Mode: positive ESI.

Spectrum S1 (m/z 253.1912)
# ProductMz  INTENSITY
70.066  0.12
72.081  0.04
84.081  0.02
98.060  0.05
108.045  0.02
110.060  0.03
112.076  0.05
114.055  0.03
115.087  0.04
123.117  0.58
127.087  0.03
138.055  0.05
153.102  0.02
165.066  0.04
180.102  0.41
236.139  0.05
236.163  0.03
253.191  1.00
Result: Composition C14H25N2O2+; not identified further. It comes off at 76 s.
Peaks: 70.066: C4H8N+ | 72.081: C4H10N+ | 98.060: C5H8NO+ | 110.060: C6H8NO+ | 112.076: C6H10NO+ | 114.055: C5H8NO2+ | 115.087: C5H11N2O+ | 123.117: C9H15+ | 127.087: C6H11N2O+ | 138.055: C7H8NO2+ | 180.102: C10H14NO2+ | 253.191: C14H25N2O2+ (precursor)

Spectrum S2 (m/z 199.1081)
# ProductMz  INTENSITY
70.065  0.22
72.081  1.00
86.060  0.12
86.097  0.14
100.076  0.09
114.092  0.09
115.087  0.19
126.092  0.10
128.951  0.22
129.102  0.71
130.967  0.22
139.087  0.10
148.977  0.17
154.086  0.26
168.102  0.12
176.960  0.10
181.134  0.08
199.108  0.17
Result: Composition C9H15N2O3+; not identified further. Likely class: Carboxylic acids and derivatives. It comes off at 77 s.
Peaks: 70.065: C4H8N+ | 72.081: C4H10N+ | 86.060: C4H8NO+ | 86.097: C5H12N+ | 100.076: C5H10NO+ | 114.092: C6H12NO+ | 115.087: C5H11N2O+ | 126.092: C7H12NO+ | 129.102: C6H13N2O+ | 139.087: C7H11N2O+ | 154.086: C8H12NO2+ | 199.108: C9H15N2O3+ (precursor)

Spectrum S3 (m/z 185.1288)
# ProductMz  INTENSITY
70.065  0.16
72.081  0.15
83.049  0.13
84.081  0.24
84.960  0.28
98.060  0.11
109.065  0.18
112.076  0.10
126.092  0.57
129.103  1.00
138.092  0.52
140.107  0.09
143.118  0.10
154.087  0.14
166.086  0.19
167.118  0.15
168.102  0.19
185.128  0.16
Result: Composition C9H17N2O2+; not identified further. It comes off at 78 s.
Peaks: 70.065: C4H8N+ | 72.081: C4H10N+ | 83.049: C5H7O+ | 84.081: C5H10N+ | 98.060: C5H8NO+ | 109.065: C7H9O+ | 112.076: C6H10NO+ | 126.092: C7H12NO+ | 129.103: C6H13N2O+ | 138.092: C8H12NO+ | 140.107: C8H14NO+ | 143.118: C7H15N2O+ | 154.087: C8H12NO2+ | 167.118: C9H15N2O+ | 168.102: C9H14NO2+ | 185.128: C9H17N2O2+ (precursor)

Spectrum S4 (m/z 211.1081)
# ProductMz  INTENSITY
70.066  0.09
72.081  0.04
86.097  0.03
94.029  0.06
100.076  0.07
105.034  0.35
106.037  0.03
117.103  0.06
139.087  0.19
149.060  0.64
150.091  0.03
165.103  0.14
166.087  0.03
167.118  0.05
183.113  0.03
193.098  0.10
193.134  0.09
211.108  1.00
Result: Likely formula C10H14N2O3 ([M+H]+, ion C10H15N2O3+). It comes off at 79 s.
Peaks: 70.066: C4H8N+ | 72.081: C4H10N+ | 86.097: C5H12N+ | 94.029: C5H4NO+ | 100.076: C5H10NO+ | 105.034: C7H5O+ | 139.087: C7H11N2O+ | 149.060: C9H9O2+ | 150.091: C9H12NO+ | 165.103: C9H13N2O+ | 166.087: C9H12NO2+ | 167.118: C9H15N2O+ | 183.113: C9H15N2O2+ | 193.098: C10H13N2O2+ | 211.108: C10H15N2O3+ (precursor)
Ranked candidates for C10H14N2O3 [M+H]+: 0.04 Cyclic-Pro-hyp, O=C1C2CC(O)CN2C(=O)C2CCCN12 | 0.04 3-methyl-2-(1H-pyrrole-2-carbonylamino)butanoic acid, CC(C)C(NC(=O)c1ccc[nH]1)C(=O)O | 0.03 Pelopurin A, O=C1C2CCCN2C(=O)C2(O)CCCN12 | 0.89 something else

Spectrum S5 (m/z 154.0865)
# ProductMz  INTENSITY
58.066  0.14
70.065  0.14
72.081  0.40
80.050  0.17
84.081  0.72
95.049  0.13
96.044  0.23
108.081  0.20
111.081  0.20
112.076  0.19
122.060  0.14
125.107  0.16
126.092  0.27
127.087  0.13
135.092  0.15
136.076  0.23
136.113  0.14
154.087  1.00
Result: Composition C8H12NO2+; not identified further. It comes off at 80 s.
Peaks: 58.066: C3H8N+ | 70.065: C4H8N+ | 72.081: C4H10N+ | 80.050: C5H6N+ | 84.081: C5H10N+ | 95.049: C6H7O+ | 96.044: C5H6NO+ | 108.081: C7H10N+ | 111.081: C7H11O+ | 112.076: C6H10NO+ | 122.060: C7H8NO+ | 126.092: C7H12NO+ | 136.076: C8H10NO+ | 154.087: C8H12NO2+ (precursor)

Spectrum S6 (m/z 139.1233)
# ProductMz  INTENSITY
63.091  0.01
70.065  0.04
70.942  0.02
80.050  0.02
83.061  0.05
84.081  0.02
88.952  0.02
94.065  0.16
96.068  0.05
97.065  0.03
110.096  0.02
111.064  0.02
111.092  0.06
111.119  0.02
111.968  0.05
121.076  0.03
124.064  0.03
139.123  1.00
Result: Composition C8H15N2+; not identified further. It comes off at 81 s.
Peaks: 70.065: C4H8N+ | 80.050: C5H6N+ | 83.061: C4H7N2+ | 84.081: C5H10N+ | 94.065: C6H8N+ | 110.096: C7H12N+ | 111.092: C6H11N2+ | 139.123: C8H15N2+ (precursor)

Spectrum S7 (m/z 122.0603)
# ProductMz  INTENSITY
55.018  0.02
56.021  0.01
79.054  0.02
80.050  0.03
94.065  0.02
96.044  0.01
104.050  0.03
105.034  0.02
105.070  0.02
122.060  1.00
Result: Composition C7H8NO+; not identified further. It comes off at 82 s.
Peaks: 55.018: C3H3O+ | 79.054: C6H7+ | 80.050: C5H6N+ | 94.065: C6H8N+ | 96.044: C5H6NO+ | 104.050: C7H6N+ | 105.034: C7H5O+ | 122.060: C7H8NO+ (precursor)

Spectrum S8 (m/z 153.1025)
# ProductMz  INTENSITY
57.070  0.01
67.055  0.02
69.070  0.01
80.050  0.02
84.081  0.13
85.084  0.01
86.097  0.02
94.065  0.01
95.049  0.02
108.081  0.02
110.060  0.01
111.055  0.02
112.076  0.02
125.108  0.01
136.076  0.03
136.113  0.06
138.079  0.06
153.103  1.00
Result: Likely formula C8H12N2O ([M+H]+, ion C8H13N2O+). It comes off at 84 s.
Peaks: 57.070: C4H9+ | 67.055: C5H7+ | 69.070: C5H9+ | 80.050: C5H6N+ | 84.081: C5H10N+ | 86.097: C5H12N+ | 94.065: C6H8N+ | 95.049: C6H7O+ | 108.081: C7H10N+ | 110.060: C6H8NO+ | 111.055: C5H7N2O+ | 112.076: C6H10NO+ | 125.108: C7H13N2+ | 136.076: C8H10NO+ | 138.079: C7H10N2O+• | 153.103: C8H13N2O+ (precursor)

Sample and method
Organism: Homo sapiens
Acquired on: Q Exactive
Method: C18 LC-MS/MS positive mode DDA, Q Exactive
Treatment: hydrogen peroxide bleaching
Material: tooth crown (enamel and dentin)
Title: phase 3 300 human teeth samples
Tags: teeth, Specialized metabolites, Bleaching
